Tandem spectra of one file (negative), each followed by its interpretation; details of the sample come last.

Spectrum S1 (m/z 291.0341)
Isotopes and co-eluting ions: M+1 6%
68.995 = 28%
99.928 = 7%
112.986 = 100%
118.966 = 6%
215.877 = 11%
No confident match or formula. RT = 12.9 min Collision energy 28.

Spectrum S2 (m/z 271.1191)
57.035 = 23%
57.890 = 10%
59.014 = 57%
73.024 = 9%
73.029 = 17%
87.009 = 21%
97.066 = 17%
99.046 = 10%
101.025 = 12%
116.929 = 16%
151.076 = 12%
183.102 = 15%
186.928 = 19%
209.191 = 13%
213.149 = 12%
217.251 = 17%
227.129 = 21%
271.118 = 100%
Ion formula C13H19O6-; adduct and structure open. RT = 12.9 min Collision energy 28.
Annotated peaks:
  57.035 C3H5O-
  59.014 C2H3O2-
  73.029 C3H5O2-
  87.009 C3H3O3-
  97.066 C6H9O-
  99.046 C5H7O2-
  101.025 C4H5O3-
  151.076 C9H11O2-
  183.102 C10H15O3-
  227.129 C12H19O4-
  271.118 C13H19O6- (precursor)

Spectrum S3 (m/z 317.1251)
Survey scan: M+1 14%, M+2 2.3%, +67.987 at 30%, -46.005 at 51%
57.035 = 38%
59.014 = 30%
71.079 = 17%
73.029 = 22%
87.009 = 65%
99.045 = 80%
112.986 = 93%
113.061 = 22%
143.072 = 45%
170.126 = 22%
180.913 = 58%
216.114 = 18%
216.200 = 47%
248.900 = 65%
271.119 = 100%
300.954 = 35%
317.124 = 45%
Ion formula C14H21O8-; adduct and structure open. Another ion of the same compound would help confirm this. RT = 12.9 min Collision energy 28.
Annotated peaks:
  57.035 C3H5O-
  59.014 C2H3O2-
  73.029 C3H5O2-
  87.009 C3H3O3-
  99.045 C5H7O2-
  113.061 C6H9O2-
  143.072 C7H11O3-
  271.119 C13H19O6-
  317.124 C14H21O8- (precursor)

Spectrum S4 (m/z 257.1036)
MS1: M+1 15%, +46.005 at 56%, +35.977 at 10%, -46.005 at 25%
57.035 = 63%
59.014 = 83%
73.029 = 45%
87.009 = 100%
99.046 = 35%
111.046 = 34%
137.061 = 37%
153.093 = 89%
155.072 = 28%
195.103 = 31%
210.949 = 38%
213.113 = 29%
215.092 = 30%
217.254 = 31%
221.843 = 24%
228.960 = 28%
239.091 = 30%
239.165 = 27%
No annotation. RT = 12.9 min Collision energy 28.

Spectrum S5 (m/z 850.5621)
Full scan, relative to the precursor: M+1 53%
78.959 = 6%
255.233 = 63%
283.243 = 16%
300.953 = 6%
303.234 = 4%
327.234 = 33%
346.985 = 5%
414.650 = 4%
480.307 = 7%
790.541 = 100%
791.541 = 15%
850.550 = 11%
Fragments are those of a phosphatidylcholine. Mass fits PC 16:0_22:6, C46H80NO8P, as [M+HCOO]-. Double-bond positions are not determined. RT = 12.9 min Collision energy 28.
Annotated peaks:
  78.959 O3P-
  255.233 C16H31O2-
  283.243 C21H31-
  303.234 C20H31O2-
  327.234 C22H31O2-
  790.541 C45H77NO8P-

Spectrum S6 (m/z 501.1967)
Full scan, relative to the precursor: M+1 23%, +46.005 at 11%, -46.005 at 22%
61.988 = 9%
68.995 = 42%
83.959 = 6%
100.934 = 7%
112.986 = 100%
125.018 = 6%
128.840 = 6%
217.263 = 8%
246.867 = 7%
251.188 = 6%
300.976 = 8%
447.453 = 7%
No confident match or formula. RT = 13.0 min Collision energy 28.

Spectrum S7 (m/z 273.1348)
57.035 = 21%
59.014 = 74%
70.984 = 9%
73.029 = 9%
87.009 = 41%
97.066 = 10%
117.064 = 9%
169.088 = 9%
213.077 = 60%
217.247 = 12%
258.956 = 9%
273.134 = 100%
Ion formula C13H21O6-; adduct and structure open. RT = 13.0 min Collision energy 28.
Annotated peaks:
  57.035 C3H5O-
  59.014 C2H3O2-
  73.029 C3H5O2-
  87.009 C3H3O3-
  97.066 C6H9O-
  169.088 C9H13O3-
  213.077 C10H13O5-
  273.134 C13H21O6- (precursor)

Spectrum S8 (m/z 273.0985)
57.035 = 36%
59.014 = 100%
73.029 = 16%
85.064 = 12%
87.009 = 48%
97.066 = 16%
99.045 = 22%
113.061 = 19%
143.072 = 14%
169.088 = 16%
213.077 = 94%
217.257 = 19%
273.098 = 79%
Ion formula C12H17O7-; adduct and structure open. RT = 13.0 min Collision energy 28.
Annotated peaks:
  57.035 C3H5O-
  59.014 C2H3O2-
  73.029 C3H5O2-
  87.009 C3H3O3-
  97.066 C6H9O-
  99.045 C5H7O2-
  113.061 C6H9O2-
  143.072 C7H11O3-
  169.088 C9H13O3-
  213.077 C10H13O5-
  273.098 C12H17O7- (precursor)

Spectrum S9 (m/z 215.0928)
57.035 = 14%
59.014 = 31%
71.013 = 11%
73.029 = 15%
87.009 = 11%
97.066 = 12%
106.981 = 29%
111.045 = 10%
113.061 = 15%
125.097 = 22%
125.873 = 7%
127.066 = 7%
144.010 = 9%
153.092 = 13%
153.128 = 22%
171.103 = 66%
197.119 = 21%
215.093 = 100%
Ion formula C10H15O5-; adduct and structure open. RT = 13.0 min Collision energy 28.
Annotated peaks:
  57.035 C3H5O-
  59.014 C2H3O2-
  71.013 C3H3O2-
  73.029 C3H5O2-
  87.009 C3H3O3-
  97.066 C6H9O-
  111.045 C6H7O2-
  113.061 C6H9O2-
  125.097 C8H13O-
  153.092 C9H13O2-
  171.103 C9H15O3-
  215.093 C10H15O5- (precursor)

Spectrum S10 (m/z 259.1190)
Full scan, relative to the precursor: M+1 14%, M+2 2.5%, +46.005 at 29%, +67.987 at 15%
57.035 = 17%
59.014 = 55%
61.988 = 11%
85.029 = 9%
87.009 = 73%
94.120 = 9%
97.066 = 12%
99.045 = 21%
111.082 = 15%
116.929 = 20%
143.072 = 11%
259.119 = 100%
Ion formula C12H19O6-; adduct and structure open. RT = 13.0 min Collision energy 28.
Annotated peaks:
  57.035 C3H5O-
  59.014 C2H3O2-
  85.029 C4H5O2-
  87.009 C3H3O3-
  97.066 C6H9O-
  99.045 C5H7O2-
  111.082 C7H11O-
  143.072 C7H11O3-
  259.119 C12H19O6- (precursor)

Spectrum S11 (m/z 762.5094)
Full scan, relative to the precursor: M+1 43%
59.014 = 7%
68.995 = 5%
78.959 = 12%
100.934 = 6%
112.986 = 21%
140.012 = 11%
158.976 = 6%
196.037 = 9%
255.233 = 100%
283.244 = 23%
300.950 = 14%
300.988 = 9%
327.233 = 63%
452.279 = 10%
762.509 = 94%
Level 3: PE 16:0_22:6 | C43H74NO8P | [M-H]-. Double-bond positions are not determined. RT = 13.0 min Collision energy 28.
Annotated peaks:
  59.014 C2H3O2-
  78.959 O3P-
  140.012 C2H7NO4P-
  196.037 C5H11NO5P-
  255.233 C16H31O2-
  283.244 C21H31-
  327.233 C22H31O2-
  452.279 C21H43NO7P-
  762.509 C43H73NO8P- (precursor)

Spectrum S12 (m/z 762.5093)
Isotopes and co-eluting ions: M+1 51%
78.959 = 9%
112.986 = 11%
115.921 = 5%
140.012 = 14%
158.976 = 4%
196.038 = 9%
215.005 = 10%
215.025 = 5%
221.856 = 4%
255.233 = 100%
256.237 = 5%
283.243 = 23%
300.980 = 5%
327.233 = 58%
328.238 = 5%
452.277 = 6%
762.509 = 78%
Head-group and chain ions give phosphatidylethanolamine: PE 16:0_22:6, C43H74NO8P, [M-H]-. RT = 12.9 min Collision energy 28.
Annotated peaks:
  78.959 O3P-
  140.012 C2H7NO4P-
  196.038 C5H11NO5P-
  255.233 C16H31O2-
  283.243 C21H31-
  327.233 C22H31O2-
  762.509 C43H73NO8P- (precursor)

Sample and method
Sample origin: Mus musculus
Acquired on: Thermo Q Exactive HF hybrid Orbitrap
Medium: standard chow diet
Material: liver
Project: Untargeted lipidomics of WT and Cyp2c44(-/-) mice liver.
